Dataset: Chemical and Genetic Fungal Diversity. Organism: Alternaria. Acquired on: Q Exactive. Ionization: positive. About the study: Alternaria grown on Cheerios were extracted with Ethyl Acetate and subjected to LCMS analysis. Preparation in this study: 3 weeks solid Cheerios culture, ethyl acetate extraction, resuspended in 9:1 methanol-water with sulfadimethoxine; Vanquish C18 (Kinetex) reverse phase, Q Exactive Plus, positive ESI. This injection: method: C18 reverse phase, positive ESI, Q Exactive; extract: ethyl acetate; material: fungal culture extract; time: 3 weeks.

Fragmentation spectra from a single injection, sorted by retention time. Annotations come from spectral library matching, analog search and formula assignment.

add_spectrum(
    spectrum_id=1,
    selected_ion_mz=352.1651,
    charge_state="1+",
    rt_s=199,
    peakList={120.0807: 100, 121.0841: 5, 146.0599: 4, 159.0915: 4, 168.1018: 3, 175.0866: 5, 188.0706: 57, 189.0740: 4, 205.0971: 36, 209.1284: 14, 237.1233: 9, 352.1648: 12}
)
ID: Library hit: H-phe-trp-oh; C20H21N3O3; [M+H]+; NC(Cc1ccccc1)C(=O)NC(Cc1c[nH]c2ccccc12)C(=O)O. Belongs to Organic acids and derivatives > Carboxylic acids and derivatives.
Fragment ions: 120.0807 C8H10N+ phenylalanine immonium; 146.0599 C9H8NO+; 159.0915 C10H11N2+ tryptophan immonium; 175.0866 C10H11N2O+; 188.0706 C11H10NO2+; 205.0971 C11H13N2O2+; 352.1648 precursor

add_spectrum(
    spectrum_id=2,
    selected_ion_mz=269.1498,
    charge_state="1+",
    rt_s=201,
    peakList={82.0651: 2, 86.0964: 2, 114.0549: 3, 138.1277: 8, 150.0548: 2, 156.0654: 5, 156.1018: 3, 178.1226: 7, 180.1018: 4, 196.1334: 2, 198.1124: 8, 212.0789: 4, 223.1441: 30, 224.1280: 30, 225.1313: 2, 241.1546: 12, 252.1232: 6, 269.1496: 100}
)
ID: Ion formula probably C13H21N2O4+.
Fragment ions: 82.0651 C5H8N+; 86.0964 C5H12N+; 114.0549 C5H8NO2+; 138.1277 C9H16N+; 150.0548 C8H8NO2+; 156.0654 C7H10NO3+; 156.1018 C8H14NO2+; 178.1226 C11H16NO+; 180.1018 C10H14NO2+; 196.1334 C11H18NO2+; 198.1124 C10H16NO3+; 212.0789 C9H12N2O4+•; 223.1441 C12H19N2O2+; 224.1280 C12H18NO3+; 241.1546 C12H21N2O3+; 252.1232 C13H18NO4+; 269.1496 precursor

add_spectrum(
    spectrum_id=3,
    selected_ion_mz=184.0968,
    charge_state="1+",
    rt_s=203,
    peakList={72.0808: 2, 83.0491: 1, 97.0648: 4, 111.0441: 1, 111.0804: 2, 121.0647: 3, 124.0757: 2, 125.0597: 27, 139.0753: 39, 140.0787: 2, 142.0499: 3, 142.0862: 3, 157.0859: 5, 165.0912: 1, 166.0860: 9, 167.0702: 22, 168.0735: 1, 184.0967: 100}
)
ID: The ion is C9H14NO3+.
Fragment ions: 72.0808 C4H10N+; 97.0648 C6H9O+; 111.0804 C7H11O+; 121.0647 C8H9O+; 124.0757 C7H10NO+; 125.0597 C7H9O2+; 139.0753 C8H11O2+; 142.0499 C6H8NO3+; 142.0862 C7H12NO2+; 157.0859 C8H13O3+; 166.0860 C9H12NO2+; 167.0702 C9H11O3+; 184.0967 precursor

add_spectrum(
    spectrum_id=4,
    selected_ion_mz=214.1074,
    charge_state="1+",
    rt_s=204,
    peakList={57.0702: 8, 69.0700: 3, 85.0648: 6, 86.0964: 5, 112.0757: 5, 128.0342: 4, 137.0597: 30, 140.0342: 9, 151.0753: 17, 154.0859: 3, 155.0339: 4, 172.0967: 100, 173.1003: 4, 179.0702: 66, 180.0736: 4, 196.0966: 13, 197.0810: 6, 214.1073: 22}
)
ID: Likely formula C10H15NO4 ([M+H]+, ion C10H16NO4+).
Fragment ions: 57.0702 C4H9+; 85.0648 C5H9O+; 86.0964 C5H12N+; 112.0757 C6H10NO+; 137.0597 C8H9O2+; 140.0342 C6H6NO3+; 151.0753 C9H11O2+; 172.0967 C8H14NO3+; 179.0702 C10H11O3+; 196.0966 C10H14NO3+; 197.0810 C10H13O4+; 214.1073 precursor

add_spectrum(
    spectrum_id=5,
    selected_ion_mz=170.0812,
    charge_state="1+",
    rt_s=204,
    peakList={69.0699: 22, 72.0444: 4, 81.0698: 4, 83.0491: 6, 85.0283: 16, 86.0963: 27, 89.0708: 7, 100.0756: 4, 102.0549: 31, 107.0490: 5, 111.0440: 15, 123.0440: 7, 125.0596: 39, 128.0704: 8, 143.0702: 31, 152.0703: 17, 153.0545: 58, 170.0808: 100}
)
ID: The ion is C8H12NO3+.
Fragment ions: 69.0699 C5H9+; 72.0444 C3H6NO+; 81.0698 C6H9+; 83.0491 C5H7O+; 85.0283 C4H5O2+; 86.0963 C5H12N+; 100.0756 C5H10NO+; 102.0549 C4H8NO2+; 107.0490 C7H7O+; 111.0440 C6H7O2+; 123.0440 C7H7O2+; 125.0596 C7H9O2+; 128.0704 C6H10NO2+; 143.0702 C7H11O3+; 152.0703 C8H10NO2+; 153.0545 C8H9O3+; 170.0808 precursor

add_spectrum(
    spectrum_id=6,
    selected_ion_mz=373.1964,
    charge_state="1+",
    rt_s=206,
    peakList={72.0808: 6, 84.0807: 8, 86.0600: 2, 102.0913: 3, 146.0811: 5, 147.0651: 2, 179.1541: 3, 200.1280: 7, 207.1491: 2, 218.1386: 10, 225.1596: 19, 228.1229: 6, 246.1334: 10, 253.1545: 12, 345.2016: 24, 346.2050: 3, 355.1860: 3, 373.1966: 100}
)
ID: Likely formula C17H28N2O7 ([M+H]+, ion C17H29N2O7+).
Fragment ions: 72.0808 C4H10N+; 84.0807 C5H10N+; 86.0600 C4H8NO+; 102.0913 C5H12NO+; 146.0811 C6H12NO3+; 147.0651 C6H11O4+; 179.1541 C11H19N2+; 200.1280 C10H18NO3+; 207.1491 C12H19N2O+; 218.1386 C10H20NO4+; 225.1596 C12H21N2O2+; 228.1229 C11H18NO4+; 246.1334 C11H20NO5+; 253.1545 C13H21N2O3+; 345.2016 C16H29N2O6+; 355.1860 C17H27N2O6+; 373.1966 precursor

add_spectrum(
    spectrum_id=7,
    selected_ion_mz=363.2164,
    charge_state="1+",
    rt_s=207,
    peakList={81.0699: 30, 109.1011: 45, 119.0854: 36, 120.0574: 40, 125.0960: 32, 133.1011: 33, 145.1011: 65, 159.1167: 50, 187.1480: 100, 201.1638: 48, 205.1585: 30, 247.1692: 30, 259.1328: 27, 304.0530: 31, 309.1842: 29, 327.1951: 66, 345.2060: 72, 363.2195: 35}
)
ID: Precursor ion composition C21H31O5+; no structure assigned.
Fragment ions: 81.0699 C6H9+; 109.1011 C8H13+; 119.0854 C9H11+; 120.0574 C8H8O+•; 125.0960 C8H13O+; 133.1011 C10H13+; 145.1011 C11H13+; 159.1167 C12H15+; 187.1480 C14H19+; 201.1638 C15H21+; 205.1585 C14H21O+; 247.1692 C16H23O2+; 259.1328 C16H19O3+; 309.1842 C21H25O2+; 327.1951 C21H27O3+; 345.2060 C21H29O4+; 363.2195 precursor

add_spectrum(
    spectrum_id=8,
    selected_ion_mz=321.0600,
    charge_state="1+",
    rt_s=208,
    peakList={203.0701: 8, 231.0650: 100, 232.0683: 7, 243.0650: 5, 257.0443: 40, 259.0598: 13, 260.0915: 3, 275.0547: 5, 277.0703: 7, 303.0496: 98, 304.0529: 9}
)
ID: Likely formula C15H12O8 ([M+H]+, ion C15H13O8+). Class: Benzene and substituted derivatives.
Fragment ions: 203.0701 C12H11O3+; 231.0650 C13H11O4+; 243.0650 C14H11O4+; 257.0443 C14H9O5+; 259.0598 C14H11O5+; 275.0547 C14H11O6+; 277.0703 C14H13O6+; 303.0496 C15H11O7+
Ranked candidates for C15H12O8 [M+H]+: alternarian acid, COc1cc(O)c(C(=O)O)c(-c2c(C)cc(C(=O)O)oc2=O)c1 0.30; Alternatain B, COc1cc(O)c(C(=O)O)c(-c2cc(=O)oc(C(=O)O)c2C)c1 0.07; COc1cc(O)c(C(=O)O)c(-c2c(C)cc(=O)oc2C(=O)O)c1 0.04; COc1cc(O)cc(-c2c(C)cc(C(=O)O)oc2=O)c1C(=O)O 0.04; COc1cc(O)c2c(=O)oc(C(=O)O)c(C(C)=CC(=O)O)c2c1 0.03; something else 0.52

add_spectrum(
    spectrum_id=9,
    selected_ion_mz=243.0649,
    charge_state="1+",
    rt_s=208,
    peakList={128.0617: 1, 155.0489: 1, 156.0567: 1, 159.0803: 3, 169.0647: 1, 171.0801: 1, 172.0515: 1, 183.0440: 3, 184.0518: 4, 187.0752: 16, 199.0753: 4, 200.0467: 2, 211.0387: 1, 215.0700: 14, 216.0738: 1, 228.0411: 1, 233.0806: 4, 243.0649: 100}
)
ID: The ion is C14H11O4+.
Fragment ions: 155.0489 C11H7O+; 159.0803 C11H11O+; 169.0647 C12H9O+; 171.0801 C12H11O+; 183.0440 C12H7O2+; 184.0518 C12H8O2+•; 187.0752 C12H11O2+; 199.0753 C13H11O2+; 200.0467 C12H8O3+•; 211.0387 C13H7O3+; 215.0700 C13H11O3+; 243.0649 precursor

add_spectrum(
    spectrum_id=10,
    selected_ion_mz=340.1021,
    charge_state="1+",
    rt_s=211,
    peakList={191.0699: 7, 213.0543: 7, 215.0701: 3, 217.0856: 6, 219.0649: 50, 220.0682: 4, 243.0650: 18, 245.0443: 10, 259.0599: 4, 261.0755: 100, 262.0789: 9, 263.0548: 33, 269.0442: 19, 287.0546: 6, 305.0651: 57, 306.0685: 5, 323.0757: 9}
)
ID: Likely formula C15H14O8 ([M+NH4]+, ion C15H18NO8+).
Fragment ions: 191.0699 C11H11O3+; 213.0543 C13H9O3+; 217.0856 C13H13O3+; 219.0649 C12H11O4+; 243.0650 C14H11O4+; 245.0443 C13H9O5+; 261.0755 C14H13O5+; 263.0548 C13H11O6+; 269.0442 C15H9O5+; 287.0546 C15H11O6+; 305.0651 C15H13O7+; 323.0757 C15H15O8+
Ranked candidates for C15H14O8 [M+NH4]+: COc1cc(O)c(C(=O)O)c(C2=CC(=O)OC2(C)CC(=O)O)c1 0.30; COc1cc(O)c2c(c1)C1(CC(=O)O)OC(=O)CC1(C)OC2=O 0.16; COc1cc(O)c2c(c1)C(=CC(=O)O)C(C)(CC(=O)O)OC2=O 0.14; COc1cc(O)c2c(c1)C1(CC(=O)OC1(C)CC(=O)O)OC2=O 0.06; something else 0.34

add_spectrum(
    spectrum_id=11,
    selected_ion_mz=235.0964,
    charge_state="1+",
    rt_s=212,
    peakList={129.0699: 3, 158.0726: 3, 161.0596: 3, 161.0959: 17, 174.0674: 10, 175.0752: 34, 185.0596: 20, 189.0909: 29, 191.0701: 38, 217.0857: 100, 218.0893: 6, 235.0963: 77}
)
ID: Likely formula C13H14O4 ([M+H]+, ion C13H15O4+).
Fragment ions: 161.0959 C11H13O+; 174.0674 C11H10O2+•; 175.0752 C11H11O2+; 185.0596 C12H9O2+; 189.0909 C12H13O2+; 191.0701 C11H11O3+; 217.0857 C13H13O3+; 235.0963 precursor

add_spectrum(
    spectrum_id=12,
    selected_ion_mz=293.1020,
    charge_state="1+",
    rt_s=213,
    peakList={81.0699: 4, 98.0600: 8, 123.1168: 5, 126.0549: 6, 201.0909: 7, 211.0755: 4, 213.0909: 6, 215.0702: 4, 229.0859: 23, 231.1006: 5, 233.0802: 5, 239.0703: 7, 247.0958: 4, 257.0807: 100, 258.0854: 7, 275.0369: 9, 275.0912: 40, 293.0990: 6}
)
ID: C15H16O6, [M+H]+: Altenuene or an isomer (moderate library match). COc1cc(O)c2c(c1)C1=CC(O)C(O)CC1(C)OC2=O.
Fragment ions: 201.0909 C13H13O2+; 211.0755 C14H11O2+; 213.0909 C14H13O2+; 229.0859 C14H13O3+; 231.1006 C14H15O3+; 239.0703 C15H11O3+; 257.0807 C15H13O4+; 275.0912 C15H15O5+; 293.0990 precursor

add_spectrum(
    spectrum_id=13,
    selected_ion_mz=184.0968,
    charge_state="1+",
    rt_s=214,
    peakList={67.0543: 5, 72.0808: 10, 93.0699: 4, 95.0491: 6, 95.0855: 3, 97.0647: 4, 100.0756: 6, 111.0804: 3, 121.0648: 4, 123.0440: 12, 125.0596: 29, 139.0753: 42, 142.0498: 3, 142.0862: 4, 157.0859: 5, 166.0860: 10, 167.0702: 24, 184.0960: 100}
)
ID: The ion is C9H14NO3+.
Fragment ions: 67.0543 C5H7+; 72.0808 C4H10N+; 93.0699 C7H9+; 95.0491 C6H7O+; 95.0855 C7H11+; 97.0647 C6H9O+; 100.0756 C5H10NO+; 111.0804 C7H11O+; 121.0648 C8H9O+; 123.0440 C7H7O2+; 125.0596 C7H9O2+; 139.0753 C8H11O2+; 142.0498 C6H8NO3+; 142.0862 C7H12NO2+; 157.0859 C8H13O3+; 166.0860 C9H12NO2+; 167.0702 C9H11O3+; 184.0960 precursor

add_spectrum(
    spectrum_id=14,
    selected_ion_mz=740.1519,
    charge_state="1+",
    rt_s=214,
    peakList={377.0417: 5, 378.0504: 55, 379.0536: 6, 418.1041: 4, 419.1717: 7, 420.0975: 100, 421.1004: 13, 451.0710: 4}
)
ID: Unassigned.

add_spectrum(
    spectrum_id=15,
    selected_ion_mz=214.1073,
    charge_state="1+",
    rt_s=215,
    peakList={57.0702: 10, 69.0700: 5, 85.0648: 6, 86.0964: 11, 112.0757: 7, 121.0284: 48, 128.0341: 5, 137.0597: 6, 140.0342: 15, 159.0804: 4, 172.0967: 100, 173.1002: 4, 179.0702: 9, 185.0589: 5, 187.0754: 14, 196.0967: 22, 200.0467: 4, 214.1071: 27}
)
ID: Likely formula C10H15NO4 ([M+H]+, ion C10H16NO4+).
Fragment ions: 57.0702 C4H9+; 69.0700 C5H9+; 85.0648 C5H9O+; 86.0964 C5H12N+; 112.0757 C6H10NO+; 121.0284 C7H5O2+; 128.0341 C5H6NO3+; 137.0597 C8H9O2+; 140.0342 C6H6NO3+; 172.0967 C8H14NO3+; 179.0702 C10H11O3+; 196.0967 C10H14NO3+; 214.1071 precursor

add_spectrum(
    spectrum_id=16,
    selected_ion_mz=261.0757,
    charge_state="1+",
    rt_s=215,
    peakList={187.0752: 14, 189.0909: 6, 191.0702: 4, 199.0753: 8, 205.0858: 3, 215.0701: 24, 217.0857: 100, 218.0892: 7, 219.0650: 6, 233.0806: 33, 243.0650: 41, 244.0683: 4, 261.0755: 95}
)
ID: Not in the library, but it fragments like Genoketide A1 (CC(=O)Cc1cc2cccc(O)c2c(O)c1C(C)=O) offset by +1.9793 = +O -CH2. (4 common, 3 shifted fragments) Formula C14H12O5, [M+H]+. Treat the relationship as a lead only.
Fragment ions: 187.0752 C12H11O2+; 191.0702 C11H11O3+; 199.0753 C13H11O2+; 215.0701 C13H11O3+; 217.0857 C13H13O3+; 219.0650 C12H11O4+; 243.0650 C14H11O4+; 261.0755 precursor

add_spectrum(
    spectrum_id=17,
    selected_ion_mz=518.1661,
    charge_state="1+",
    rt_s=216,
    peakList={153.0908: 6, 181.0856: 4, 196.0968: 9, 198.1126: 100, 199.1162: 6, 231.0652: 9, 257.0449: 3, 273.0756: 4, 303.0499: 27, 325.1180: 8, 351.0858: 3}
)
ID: Unassigned.

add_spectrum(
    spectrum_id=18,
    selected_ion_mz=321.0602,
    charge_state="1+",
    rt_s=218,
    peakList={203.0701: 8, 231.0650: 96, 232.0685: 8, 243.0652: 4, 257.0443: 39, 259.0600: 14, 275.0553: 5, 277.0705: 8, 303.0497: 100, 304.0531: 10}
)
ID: Likely formula C15H12O8 ([M+H]+, ion C15H13O8+). Class: Benzene and substituted derivatives.
Fragment ions: 203.0701 C12H11O3+; 231.0650 C13H11O4+; 257.0443 C14H9O5+; 259.0600 C14H11O5+; 275.0553 C14H11O6+; 277.0705 C14H13O6+; 303.0497 C15H11O7+
Ranked candidates for C15H12O8 [M+H]+: alternarian acid, COc1cc(O)c(C(=O)O)c(-c2c(C)cc(C(=O)O)oc2=O)c1 0.30; Alternatain B, COc1cc(O)c(C(=O)O)c(-c2cc(=O)oc(C(=O)O)c2C)c1 0.07; COc1cc(O)c(C(=O)O)c(-c2c(C)cc(=O)oc2C(=O)O)c1 0.04; COc1cc(O)cc(-c2c(C)cc(C(=O)O)oc2=O)c1C(=O)O 0.04; COc1cc(O)c2c(=O)oc(C(=O)O)c(C(C)=CC(=O)O)c2c1 0.03; something else 0.52

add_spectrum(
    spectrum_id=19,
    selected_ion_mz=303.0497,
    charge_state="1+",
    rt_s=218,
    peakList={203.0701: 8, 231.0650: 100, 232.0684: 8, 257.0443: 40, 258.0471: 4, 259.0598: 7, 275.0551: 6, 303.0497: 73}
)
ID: The ion is C15H11O7+.
Fragment ions: 203.0701 C12H11O3+; 231.0650 C13H11O4+; 257.0443 C14H9O5+; 259.0598 C14H11O5+; 275.0551 C14H11O6+; 303.0497 precursor

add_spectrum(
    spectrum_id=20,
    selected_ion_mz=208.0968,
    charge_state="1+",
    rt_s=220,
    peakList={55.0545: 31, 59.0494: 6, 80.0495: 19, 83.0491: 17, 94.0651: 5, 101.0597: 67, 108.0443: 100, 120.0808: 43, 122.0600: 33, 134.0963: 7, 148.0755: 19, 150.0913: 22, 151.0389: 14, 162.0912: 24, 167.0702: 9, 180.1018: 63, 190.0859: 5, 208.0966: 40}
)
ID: The ion is C11H14NO3+.
Fragment ions: 55.0545 C4H7+; 59.0494 C3H7O+; 80.0495 C5H6N+; 83.0491 C5H7O+; 94.0651 C6H8N+; 101.0597 C5H9O2+; 108.0443 C6H6NO+; 120.0808 C8H10N+; 122.0600 C7H8NO+; 134.0963 C9H12N+; 148.0755 C9H10NO+; 150.0913 C9H12NO+; 151.0389 C8H7O3+; 162.0912 C10H12NO+; 167.0702 C9H11O3+; 180.1018 C10H14NO2+; 190.0859 C11H12NO2+; 208.0966 precursor

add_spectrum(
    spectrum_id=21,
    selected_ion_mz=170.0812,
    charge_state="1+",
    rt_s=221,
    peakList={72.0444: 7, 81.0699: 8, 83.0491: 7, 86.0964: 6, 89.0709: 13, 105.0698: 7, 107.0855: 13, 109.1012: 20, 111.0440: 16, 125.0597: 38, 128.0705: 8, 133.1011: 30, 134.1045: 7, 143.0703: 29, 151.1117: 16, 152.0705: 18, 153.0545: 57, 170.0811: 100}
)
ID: The ion is C8H12NO3+.
Fragment ions: 72.0444 C3H6NO+; 81.0699 C6H9+; 83.0491 C5H7O+; 86.0964 C5H12N+; 111.0440 C6H7O2+; 125.0597 C7H9O2+; 128.0705 C6H10NO2+; 143.0703 C7H11O3+; 152.0705 C8H10NO2+; 153.0545 C8H9O3+; 170.0811 precursor
Ranked candidates: 2',4'-dihydroxyacetophenone, CC(=O)c1ccc(O)cc1O as [M+NH4]+ 0.08; 6-hydroxydopamine, NCCc1cc(O)c(O)cc1O as [M+H]+ 0.04; something else 0.88

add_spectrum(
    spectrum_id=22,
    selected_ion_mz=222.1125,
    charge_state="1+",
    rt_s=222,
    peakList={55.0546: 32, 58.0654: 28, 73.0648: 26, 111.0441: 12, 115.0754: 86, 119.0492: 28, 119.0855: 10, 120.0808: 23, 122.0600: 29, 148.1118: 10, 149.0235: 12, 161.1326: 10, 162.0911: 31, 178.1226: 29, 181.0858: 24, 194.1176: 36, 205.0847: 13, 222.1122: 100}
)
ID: The ion is C12H16NO3+.
Fragment ions: 55.0546 C4H7+; 58.0654 C3H8N+; 73.0648 C4H9O+; 111.0441 C6H7O2+; 115.0754 C6H11O2+; 119.0492 C8H7O+; 119.0855 C9H11+; 120.0808 C8H10N+; 122.0600 C7H8NO+; 148.1118 C10H14N+; 149.0235 C8H5O3+; 162.0911 C10H12NO+; 178.1226 C11H16NO+; 181.0858 C10H13O3+; 194.1176 C11H16NO2+; 222.1122 precursor

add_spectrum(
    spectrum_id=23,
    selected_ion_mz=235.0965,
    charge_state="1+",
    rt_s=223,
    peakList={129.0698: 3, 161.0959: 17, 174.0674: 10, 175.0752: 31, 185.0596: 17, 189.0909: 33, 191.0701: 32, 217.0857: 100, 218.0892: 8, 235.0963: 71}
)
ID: Likely formula C13H14O4 ([M+H]+, ion C13H15O4+).
Fragment ions: 161.0959 C11H13O+; 175.0752 C11H11O2+; 185.0596 C12H9O2+; 189.0909 C12H13O2+; 191.0701 C11H11O3+; 217.0857 C13H13O3+; 235.0963 precursor

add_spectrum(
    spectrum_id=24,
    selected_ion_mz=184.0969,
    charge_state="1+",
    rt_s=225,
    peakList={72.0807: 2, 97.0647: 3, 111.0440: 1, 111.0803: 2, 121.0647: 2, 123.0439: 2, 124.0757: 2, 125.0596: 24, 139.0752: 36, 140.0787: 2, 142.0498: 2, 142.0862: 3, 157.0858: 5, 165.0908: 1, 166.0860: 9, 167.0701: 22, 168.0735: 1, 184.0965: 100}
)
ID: Likely formula C9H13NO3 ([M+H]+, ion C9H14NO3+).
Fragment ions: 72.0807 C4H10N+; 97.0647 C6H9O+; 111.0803 C7H11O+; 121.0647 C8H9O+; 123.0439 C7H7O2+; 124.0757 C7H10NO+; 125.0596 C7H9O2+; 139.0752 C8H11O2+; 142.0498 C6H8NO3+; 142.0862 C7H12NO2+; 157.0858 C8H13O3+; 166.0860 C9H12NO2+; 167.0701 C9H11O3+; 184.0965 precursor
Ranked candidates for C9H13NO3 [M+H]+: 3-Aipta, CC(=O)C1=C(O)C(C(C)C)NC1=O 0.15; something else 0.85

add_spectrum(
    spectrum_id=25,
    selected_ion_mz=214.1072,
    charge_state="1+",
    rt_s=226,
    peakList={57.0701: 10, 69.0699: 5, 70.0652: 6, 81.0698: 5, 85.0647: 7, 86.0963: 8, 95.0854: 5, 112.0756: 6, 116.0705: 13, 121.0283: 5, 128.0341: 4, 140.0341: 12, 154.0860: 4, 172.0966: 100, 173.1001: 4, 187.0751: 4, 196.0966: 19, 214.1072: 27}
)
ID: Likely formula C10H15NO4 ([M+H]+, ion C10H16NO4+).
Fragment ions: 57.0701 C4H9+; 69.0699 C5H9+; 70.0652 C4H8N+; 81.0698 C6H9+; 85.0647 C5H9O+; 86.0963 C5H12N+; 95.0854 C7H11+; 112.0756 C6H10NO+; 116.0705 C5H10NO2+; 121.0283 C7H5O2+; 128.0341 C5H6NO3+; 140.0341 C6H6NO3+; 172.0966 C8H14NO3+; 196.0966 C10H14NO3+; 214.1072 precursor

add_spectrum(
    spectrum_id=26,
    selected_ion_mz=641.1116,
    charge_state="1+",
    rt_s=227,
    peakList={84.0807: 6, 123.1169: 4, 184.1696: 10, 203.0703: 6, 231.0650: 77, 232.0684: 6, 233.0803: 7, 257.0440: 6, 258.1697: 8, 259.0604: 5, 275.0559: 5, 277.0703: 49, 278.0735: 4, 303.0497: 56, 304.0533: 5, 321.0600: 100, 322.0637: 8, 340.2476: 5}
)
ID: The ion is C30H25O16+.
Fragment ions: 203.0703 C12H11O3+; 231.0650 C13H11O4+; 233.0803 C13H13O4+; 257.0440 C14H9O5+; 259.0604 C14H11O5+; 277.0703 C14H13O6+; 303.0497 C15H11O7+; 321.0600 C15H13O8+

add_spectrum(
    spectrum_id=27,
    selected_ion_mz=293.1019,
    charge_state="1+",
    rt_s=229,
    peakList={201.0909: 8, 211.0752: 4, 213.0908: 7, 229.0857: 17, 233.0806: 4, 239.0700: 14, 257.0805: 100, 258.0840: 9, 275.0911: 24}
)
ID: Level 2: Altenuene | C15H16O6 | [M+H]+ | COc1cc(O)c2c(c1)C1=CC(O)C(O)CC1(C)OC2=O. Belongs to Benzopyrans.
Fragment ions: 201.0909 C13H13O2+; 211.0752 C14H11O2+; 213.0908 C14H13O2+; 229.0857 C14H13O3+; 239.0700 C15H11O3+; 257.0805 C15H13O4+; 275.0911 C15H15O5+

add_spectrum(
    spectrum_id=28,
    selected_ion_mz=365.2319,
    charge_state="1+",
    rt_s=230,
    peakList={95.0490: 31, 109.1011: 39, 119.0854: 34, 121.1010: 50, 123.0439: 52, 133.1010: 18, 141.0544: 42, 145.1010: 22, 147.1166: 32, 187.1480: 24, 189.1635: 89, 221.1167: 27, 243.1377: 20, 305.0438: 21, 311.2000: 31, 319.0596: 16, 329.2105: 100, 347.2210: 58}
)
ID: The ion is C21H33O5+.
Fragment ions: 95.0490 C6H7O+; 109.1011 C8H13+; 119.0854 C9H11+; 121.1010 C9H13+; 123.0439 C7H7O2+; 133.1010 C10H13+; 141.0544 C7H9O3+; 145.1010 C11H13+; 147.1166 C11H15+; 187.1480 C14H19+; 189.1635 C14H21+; 221.1167 C13H17O3+; 311.2000 C21H27O2+; 329.2105 C21H29O3+; 347.2210 C21H31O4+

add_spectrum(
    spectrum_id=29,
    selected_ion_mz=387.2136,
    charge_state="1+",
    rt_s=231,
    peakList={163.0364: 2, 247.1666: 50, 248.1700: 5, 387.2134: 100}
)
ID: Likely formula C21H32O5 ([M+Na]+, ion C21H32NaO5+).
Fragment ions: 247.1666 C14H24NaO2+; 387.2134 precursor
Ranked candidates for C21H32O5 [M+Na]+: Talarolutin B, CC1CC(=O)C2=C(O1)OC1(C)CCC3C(C)(C)C(O)CC(O)C3(C)C1C2 0.22; Tricycloalternarene 6a, CC(CCC(O)C(C)(C)O)C1=CCC2(C)OC3=C(CC12)C(=O)CCC3O 0.11; Tricycloalternarene E, CC(CO)CCCC(C)C1=CCC2(C)OC3=C(CC12O)C(=O)C(O)CC3 0.11; Tricycloalternarene 6b, CC(CCC(O)C(C)(C)O)C1=CCC2(C)OC3=C(CC12)C(=O)C(O)CC3 0.08; something else 0.48
